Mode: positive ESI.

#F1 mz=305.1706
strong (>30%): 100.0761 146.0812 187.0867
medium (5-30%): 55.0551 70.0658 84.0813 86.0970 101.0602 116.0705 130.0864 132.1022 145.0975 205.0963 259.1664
C13H25N2O6+; most likely C13H24N2O6 as [M+H]+. No structure assigned. Class: Carboxylic acids and derivatives. Confidence 0.97. Retention time: 0.9 min.
Candidates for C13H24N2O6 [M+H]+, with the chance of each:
- CCC(C)C(NC(=O)C(NC(C)C(=O)O)C(C)O)C(=O)O (in silico) 0.05
- CCC(C)C(NC(=O)C(C)NC(C(=O)O)C(C)O)C(=O)O (in silico) 0.05
- none of these 0.90
Peak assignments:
- 259.1664 C12H23N2O4+ (loss of CH2O2)
- 187.0867 C11H11N2O+ (loss of C2H14O5)
- 146.0812 C6H12NO3+ (loss of C7H13NO3)
- 145.0975 C6H13N2O2+ (loss of C7H12O4)
- 132.1022 C6H14NO2+ (loss of C7H11NO4)
- 130.0864 C6H12NO2+ (loss of C7H13NO4)
- 116.0705 C5H10NO2+ (loss of C8H15NO4)
- 101.0602 C5H9O2+
- 100.0761 C5H10NO+
- 86.0970 C5H12N+
- 84.0813 C5H10N+
- 70.0658 C4H8N+
- 55.0551 C4H7+

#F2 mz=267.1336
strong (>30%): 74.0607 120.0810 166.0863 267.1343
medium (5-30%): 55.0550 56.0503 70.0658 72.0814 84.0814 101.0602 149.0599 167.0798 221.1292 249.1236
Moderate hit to H-Thr-Phe-OH, CC(O)C(N)C(=O)NC(Cc1ccccc1)C(=O)O; C13H18N2O4 as [M+H]+. The formula is firmer than the structure. Belongs to Carboxylic acids and derivatives. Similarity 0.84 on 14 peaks. Retention time: 0.9 min.
Peak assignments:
- 267.1343 C13H19N2O4+ precursor
- 249.1236 C13H17N2O3+ (loss of H2O)
- 221.1292 C12H17N2O2+ (loss of CH2O2)
- 166.0863 C9H12NO2+ (loss of C4H7NO2)
- 149.0599 C9H9O2+ (loss of C4H10N2O2)
- 120.0810 C8H10N+ (loss of C5H9NO4)
- 84.0814 C5H10N+ (loss of C8H9NO4)
- 74.0607 C3H8NO+ (loss of C10H11NO3)
- 72.0814 C4H10N+ (loss of C9H9NO4)
- 70.0658 C4H8N+ (loss of C9H11NO4)
- 56.0503 C3H6N+

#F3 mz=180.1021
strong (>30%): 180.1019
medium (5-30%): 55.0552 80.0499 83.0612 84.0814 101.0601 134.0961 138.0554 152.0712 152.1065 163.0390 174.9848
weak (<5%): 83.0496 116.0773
The ion is C10H14NO2+. Confidence 0.94. Retention time: 0.9 min.
Candidates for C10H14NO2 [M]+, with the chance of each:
- carboxybutylpyridinium, O=C(O)CCCC[n+]1ccccc1 0.50
- none of these 0.50
Peak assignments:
- 180.1019 C10H14NO2+ precursor
- 152.1065 C9H14NO+ (loss of CO)
- 152.0712 C8H10NO2+ (loss of C2H4)
- 138.0554 C7H8NO2+ (loss of C3H6)
- 134.0961 C9H12N+ (loss of CH2O2)
- 101.0601 C5H9O2+ (loss of C5H5N)
- 84.0814 C5H10N+ (loss of C5H4O2)
- 83.0496 C5H7O+ (loss of C5H7NO)
- 80.0499 C5H6N+ (loss of C5H8O2)
- 55.0552 C4H7+ (loss of C6H7NO2)

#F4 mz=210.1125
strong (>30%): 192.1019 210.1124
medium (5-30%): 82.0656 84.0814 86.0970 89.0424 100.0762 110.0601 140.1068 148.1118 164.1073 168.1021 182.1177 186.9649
The ion is C11H16NO3+. Confidence 0.94. Retention time: 0.9 min.
Peak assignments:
- 210.1124 C11H16NO3+ precursor
- 192.1019 C11H14NO2+ (loss of H2O)
- 182.1177 C10H16NO2+ (loss of CO)
- 168.1021 C9H14NO2+ (loss of C2H2O)
- 164.1073 C10H14NO+ (loss of CH2O2)
- 148.1118 C10H14N+ (loss of CH2O3)
- 140.1068 C8H14NO+ (loss of C3H2O2)
- 110.0601 C6H8NO+ (loss of C5H8O2)
- 100.0762 C5H10NO+ (loss of C6H6O2)
- 86.0970 C5H12N+ (loss of C6H4O3)
- 84.0814 C5H10N+ (loss of C6H6O3)
- 82.0656 C5H8N+ (loss of C6H8O3)

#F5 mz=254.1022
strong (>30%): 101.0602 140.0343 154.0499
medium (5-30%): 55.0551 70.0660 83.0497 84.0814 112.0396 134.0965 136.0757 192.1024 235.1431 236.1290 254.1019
The ion is C12H16NO5+. Confidence 0.99. Retention time: 0.9 min.
Peak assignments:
- 254.1019 C12H16NO5+ precursor
- 192.1024 C11H14NO2+ (loss of CH2O3)
- 154.0499 C7H8NO3+ (loss of C5H8O2)
- 140.0343 C6H6NO3+ (loss of C6H10O2)
- 136.0757 C8H10NO+ (loss of C4H6O4)
- 134.0965 C9H12N+ (loss of C3H4O5)
- 112.0396 C5H6NO2+ (loss of C7H10O3)
- 101.0602 C5H9O2+ (loss of C7H7NO3)
- 84.0814 C5H10N+ (loss of C7H6O5)
- 83.0497 C5H7O+ (loss of C7H9NO4)
- 70.0660 C4H8N+ (loss of C8H8O5)
- 55.0551 C4H7+ (loss of C8H9NO5)

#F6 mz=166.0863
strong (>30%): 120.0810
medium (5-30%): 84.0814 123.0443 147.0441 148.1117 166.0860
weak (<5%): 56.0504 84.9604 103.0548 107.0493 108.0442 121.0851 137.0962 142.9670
C9H12NO2+; most likely C9H11NO2 as [M+H]+. No structure assigned. Confidence 1.00. Retention time: 1.0 min.
Peak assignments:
- 166.0860 C9H12NO2+ precursor
- 123.0443 C7H7O2+ (loss of C2H5N)
- 120.0810 C8H10N+ (loss of CH2O2)
- 108.0442 C6H6NO+ (loss of C3H6O)
- 107.0493 C7H7O+ (loss of C2H5NO)
- 103.0548 C8H7+ (loss of CH5NO2)
- 84.0814 C5H10N+ (loss of C4H2O2)

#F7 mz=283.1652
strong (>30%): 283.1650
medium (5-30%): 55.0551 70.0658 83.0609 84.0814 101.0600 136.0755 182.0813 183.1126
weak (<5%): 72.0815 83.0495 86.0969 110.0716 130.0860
The ion is C14H23N2O4+. Another ion of the same compound would help confirm this. Confidence 0.93. Retention time: 1.0 min.
Peak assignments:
- 283.1650 C14H23N2O4+ precursor
- 183.1126 C9H15N2O2+ (loss of C5H8O2)
- 182.0813 C9H12NO3+ (loss of C5H11NO)
- 136.0755 C8H10NO+ (loss of C6H13NO3)
- 130.0860 C6H12NO2+ (loss of C8H11NO2)
- 101.0600 C5H9O2+ (loss of C9H14N2O2)
- 86.0969 C5H12N+ (loss of C9H11NO4)
- 84.0814 C5H10N+ (loss of C9H13NO4)
- 83.0609 C4H7N2+
- 83.0495 C5H7O+
- 72.0815 C4H10N+
- 70.0658 C4H8N+
- 55.0551 C4H7+

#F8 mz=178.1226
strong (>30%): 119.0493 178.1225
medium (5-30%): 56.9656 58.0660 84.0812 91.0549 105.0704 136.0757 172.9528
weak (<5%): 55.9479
C11H16NO+; most likely C11H15NO as [M+H]+. No structure assigned. Confidence 1.00. Retention time: 1.0 min.
Peak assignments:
- 178.1225 C11H16NO+ precursor
- 136.0757 C8H10NO+ (loss of C3H6)
- 119.0493 C8H7O+ (loss of C3H9N)
- 105.0704 C8H9+ (loss of C3H7NO)
- 91.0549 C7H7+ (loss of C4H9NO)
- 84.0812 C5H10N+ (loss of C6H6O)
- 58.0660 C3H8N+ (loss of C8H8O)

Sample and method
Organism: Rattus norvegicus
Acquired on: Q Exactive
Study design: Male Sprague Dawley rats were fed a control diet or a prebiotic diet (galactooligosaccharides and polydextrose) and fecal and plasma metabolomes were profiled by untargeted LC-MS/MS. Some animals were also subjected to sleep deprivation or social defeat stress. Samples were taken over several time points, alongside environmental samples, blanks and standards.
Strain: Sprague Dawley
Latitude and longitude as deposited: 42.06 N, 87.67 W
Extract: methanol-water methanol-water (1:1)
Method: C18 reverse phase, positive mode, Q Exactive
Treatment: control diet
Material: feces
Time: time point 1
Data set: ONR Primary - Stool and Plasma
MassIVE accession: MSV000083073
